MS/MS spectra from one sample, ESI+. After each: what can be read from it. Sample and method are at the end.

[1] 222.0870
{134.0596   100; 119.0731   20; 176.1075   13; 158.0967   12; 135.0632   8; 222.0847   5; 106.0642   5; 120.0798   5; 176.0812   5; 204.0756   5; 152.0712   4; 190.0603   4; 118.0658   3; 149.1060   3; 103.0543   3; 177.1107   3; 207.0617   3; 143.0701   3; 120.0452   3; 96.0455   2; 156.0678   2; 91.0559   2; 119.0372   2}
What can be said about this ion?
C10H12N3O3+; most likely C10H11N3O3 as [M+H]+. No structure assigned. tR 43 s.
Fragment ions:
- 106.0642 = C7H8N+
- 119.0731 = C8H9N+•
- 120.0798 = C8H10N+
- 134.0596 = C8H8NO+ (loss of C2H4N2O2)
- 176.0812 = C9H10N3O+ (loss of CH2O2)
- 204.0756 = C10H10N3O2+ (loss of H2O)
- 222.0847 = C10H12N3O3+ precursor

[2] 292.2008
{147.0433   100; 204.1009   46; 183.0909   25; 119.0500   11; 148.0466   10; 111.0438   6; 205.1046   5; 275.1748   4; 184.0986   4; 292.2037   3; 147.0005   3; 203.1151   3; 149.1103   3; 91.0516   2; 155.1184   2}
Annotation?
C16H26N3O2+; most likely C16H25N3O2 as [M+H]+. No structure assigned. tR 226 s.
Candidates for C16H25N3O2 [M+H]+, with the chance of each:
- p-Coumaroyl spermidine, NCCCNCCCCNC(=O)C=Cc1ccc(O)cc1: 0.18
- NCCCCNCCCNC(=O)C=Cc1ccc(O)cc1 (in silico): 0.16
- something else: 0.66
Fragment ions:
- 111.0438 = C6H7O2+
- 147.0433 = C9H7O2+
- 204.1009 = C12H14NO2+ (loss of C4H12N2)
- 292.2037 = C16H26N3O2+ precursor

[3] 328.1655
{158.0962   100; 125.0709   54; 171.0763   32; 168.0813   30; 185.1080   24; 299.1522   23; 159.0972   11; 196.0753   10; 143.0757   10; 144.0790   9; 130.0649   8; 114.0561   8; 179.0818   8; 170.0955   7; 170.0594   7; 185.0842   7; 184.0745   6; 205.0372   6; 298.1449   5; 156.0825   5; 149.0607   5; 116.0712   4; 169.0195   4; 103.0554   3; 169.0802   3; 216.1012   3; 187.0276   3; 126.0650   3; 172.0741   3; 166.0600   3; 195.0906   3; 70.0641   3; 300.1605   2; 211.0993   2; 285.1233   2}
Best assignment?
C18H22N3O3+; most likely C18H21N3O3 as [M+H]+. No structure assigned. Likely class: Harmala alkaloids. tR 216 s.
Candidates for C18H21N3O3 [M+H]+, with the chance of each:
- CC1NC(C(=O)N2CCCC2C(=O)O)Cc2c1[nH]c1ccccc21 (in silico): 0.17
- something else: 0.83
Fragment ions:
- 125.0709 = C6H9N2O+
- 130.0649 = C9H8N+
- 158.0962 = C11H12N+
- 168.0813 = C12H10N+
- 170.0594 = C11H8NO+
- 170.0955 = C12H12N+
- 171.0763 = C7H11N2O3+
- 179.0818 = C9H11N2O2+
- 184.0745 = C12H10NO+
- 196.0753 = C13H10NO+

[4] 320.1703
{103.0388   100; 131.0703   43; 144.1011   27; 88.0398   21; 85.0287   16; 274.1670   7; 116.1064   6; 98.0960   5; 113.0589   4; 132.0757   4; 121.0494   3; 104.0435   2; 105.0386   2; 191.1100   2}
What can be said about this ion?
C14H26NO7+; most likely C14H25NO7 as [M+H]+. No structure assigned. tR 182 s.
Fragment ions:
- 85.0287 = C4H5O2+
- 88.0398 = C3H6NO2+
- 98.0960 = C6H12N+
- 103.0388 = C4H7O3+
- 113.0589 = C6H9O2+
- 116.1064 = C6H14NO+
- 131.0703 = C6H11O3+
- 144.1011 = C7H14NO2+

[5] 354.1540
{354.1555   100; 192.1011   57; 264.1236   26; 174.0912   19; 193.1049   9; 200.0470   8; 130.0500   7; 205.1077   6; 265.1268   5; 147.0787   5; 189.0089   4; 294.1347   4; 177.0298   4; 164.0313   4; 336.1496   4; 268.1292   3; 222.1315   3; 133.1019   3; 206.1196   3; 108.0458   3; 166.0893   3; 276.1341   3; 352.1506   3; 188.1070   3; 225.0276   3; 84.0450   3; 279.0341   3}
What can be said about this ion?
The ion is C17H24NO7+. tR 39 s.
Fragment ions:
- 84.0450 = C4H6NO+
- 130.0500 = C5H8NO3+
- 133.1019 = C10H13+
- 174.0912 = C11H12NO+
- 188.1070 = C12H14NO+
- 192.1011 = C11H14NO2+
- 205.1077 = C9H17O5+
- 264.1236 = C14H18NO4+ (loss of C3H6O3)

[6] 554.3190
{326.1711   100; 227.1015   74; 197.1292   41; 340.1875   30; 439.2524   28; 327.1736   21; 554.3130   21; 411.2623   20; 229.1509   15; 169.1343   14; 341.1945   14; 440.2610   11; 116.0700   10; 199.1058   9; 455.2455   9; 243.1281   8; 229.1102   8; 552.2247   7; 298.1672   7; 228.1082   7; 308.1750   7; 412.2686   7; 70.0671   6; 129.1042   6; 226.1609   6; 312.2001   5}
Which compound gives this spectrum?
C26H44N5O8+; most likely C26H43N5O8 as [M+H]+. No structure assigned. Likely class: Polypeptides. tR 222 s.
Fragment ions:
- 116.0700 = C5H10NO2+
- 197.1292 = C10H17N2O2+
- 227.1015 = C10H15N2O4+
- 312.2001 = C13H30NO7+
- 326.1711 = C15H24N3O5+
- 341.1945 = C18H29O6+
- 439.2524 = C21H35N4O6+
- 440.2610 = C21H36N4O6+•
- 554.3130 = C26H44N5O8+ precursor

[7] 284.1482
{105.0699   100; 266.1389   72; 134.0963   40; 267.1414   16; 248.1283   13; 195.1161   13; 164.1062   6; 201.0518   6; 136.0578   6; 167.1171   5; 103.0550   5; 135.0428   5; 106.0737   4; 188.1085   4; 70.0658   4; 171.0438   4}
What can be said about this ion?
C14H22NO5+; most likely C14H21NO5 as [M+H]+. No structure assigned. tR 42 s.
Candidates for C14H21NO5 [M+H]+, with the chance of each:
- 3,4,5,6-tetrahydroxy-2-(2-phenylethylamino)hexanal, O=CC(NCCc1ccccc1)C(O)C(O)C(O)CO: 0.14
- OCC1OC(O)(CNCCc2ccccc2)C(O)C1O (in silico): 0.05
- OC1COC(O)(CNCCc2ccccc2)C(O)C1O (in silico): 0.05
- OCC1(O)OC(CNCCc2ccccc2)C(O)C1O: 0.03
- something else: 0.73
Fragment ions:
- 103.0550 = C8H7+
- 105.0699 = C8H9+
- 134.0963 = C9H12N+
- 164.1062 = C10H14NO+
- 248.1283 = C14H18NO3+ (loss of 2 H2O)
- 266.1389 = C14H20NO4+ (loss of H2O)

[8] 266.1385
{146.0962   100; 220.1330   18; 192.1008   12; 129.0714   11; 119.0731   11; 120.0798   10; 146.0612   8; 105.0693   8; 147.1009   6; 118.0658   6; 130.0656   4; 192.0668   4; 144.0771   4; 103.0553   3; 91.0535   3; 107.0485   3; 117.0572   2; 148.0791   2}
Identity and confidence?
The ion is C14H20NO4+. Likely class: Carboxylic acids and derivatives. tR 204 s.
Fragment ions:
- 105.0693 = C8H9+
- 118.0658 = C8H8N+
- 119.0731 = C8H9N+•
- 120.0798 = C8H10N+
- 130.0656 = C9H8N+
- 146.0962 = C10H12N+
- 192.1008 = C11H14NO2+ (loss of C3H6O2)
- 220.1330 = C13H18NO2+ (loss of CH2O2)

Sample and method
Source given for the study: food metagenome
Acquired on: maXis
Extract: ethanol
Method: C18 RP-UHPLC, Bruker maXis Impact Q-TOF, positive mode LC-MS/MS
Material: food and beverage
Title: Global Foodomics dataset 3500
